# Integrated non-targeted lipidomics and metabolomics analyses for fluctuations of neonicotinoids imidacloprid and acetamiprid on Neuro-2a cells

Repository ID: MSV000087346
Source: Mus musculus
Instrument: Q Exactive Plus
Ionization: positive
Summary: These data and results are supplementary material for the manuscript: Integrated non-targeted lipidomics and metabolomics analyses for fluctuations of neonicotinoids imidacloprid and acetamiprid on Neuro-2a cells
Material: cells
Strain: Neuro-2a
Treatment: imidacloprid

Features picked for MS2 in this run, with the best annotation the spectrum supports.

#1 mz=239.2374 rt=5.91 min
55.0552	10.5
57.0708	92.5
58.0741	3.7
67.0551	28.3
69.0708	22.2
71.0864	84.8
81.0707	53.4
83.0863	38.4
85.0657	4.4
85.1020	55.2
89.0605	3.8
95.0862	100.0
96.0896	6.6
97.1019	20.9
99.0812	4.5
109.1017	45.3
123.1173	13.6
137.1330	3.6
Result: Ion formula C16H31O+; adduct and structure open. Class: Fatty Acyls.
Peak assignments: 55.0552 C4H7+; 57.0708 C4H9+; 67.0551 C5H7+; 69.0708 C5H9+; 71.0864 C5H11+; 81.0707 C6H9+; 83.0863 C6H11+; 85.0657 C5H9O+; 85.1020 C6H13+; 95.0862 C7H11+; 97.1019 C7H13+; 99.0812 C6H11O+; 109.1017 C8H13+; 123.1173 C9H15+

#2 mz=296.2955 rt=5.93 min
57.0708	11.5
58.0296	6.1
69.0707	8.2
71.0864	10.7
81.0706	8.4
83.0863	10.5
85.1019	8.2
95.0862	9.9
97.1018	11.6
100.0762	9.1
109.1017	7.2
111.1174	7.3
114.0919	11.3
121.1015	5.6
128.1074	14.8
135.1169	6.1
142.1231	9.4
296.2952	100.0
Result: Ion formula C19H38NO+; adduct and structure open.
Peak assignments: 57.0708 C4H9+; 58.0296 C2H4NO+; 69.0707 C5H9+; 71.0864 C5H11+; 81.0706 C6H9+; 83.0863 C6H11+; 85.1019 C6H13+; 95.0862 C7H11+; 97.1018 C7H13+; 100.0762 C5H10NO+; 109.1017 C8H13+; 111.1174 C8H15+; 114.0919 C6H12NO+; 121.1015 C9H13+; 128.1074 C7H14NO+; 135.1169 C10H15+; 142.1231 C8H16NO+; 296.2952 precursor

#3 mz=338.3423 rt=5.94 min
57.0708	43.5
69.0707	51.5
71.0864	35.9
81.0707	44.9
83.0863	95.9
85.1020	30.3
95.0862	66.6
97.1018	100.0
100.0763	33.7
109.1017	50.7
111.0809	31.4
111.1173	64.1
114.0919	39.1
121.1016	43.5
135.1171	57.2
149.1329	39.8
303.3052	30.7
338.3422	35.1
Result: Ion formula C22H44NO+; adduct and structure open.
Peak assignments: 57.0708 C4H9+; 69.0707 C5H9+; 71.0864 C5H11+; 81.0707 C6H9+; 83.0863 C6H11+; 85.1020 C6H13+; 95.0862 C7H11+; 97.1018 C7H13+; 100.0763 C5H10NO+; 109.1017 C8H13+; 111.0809 C7H11O+; 111.1173 C8H15+; 114.0919 C6H12NO+; 121.1016 C9H13+; 135.1171 C10H15+; 149.1329 C11H17+; 303.3052 C22H39+; 338.3422 precursor
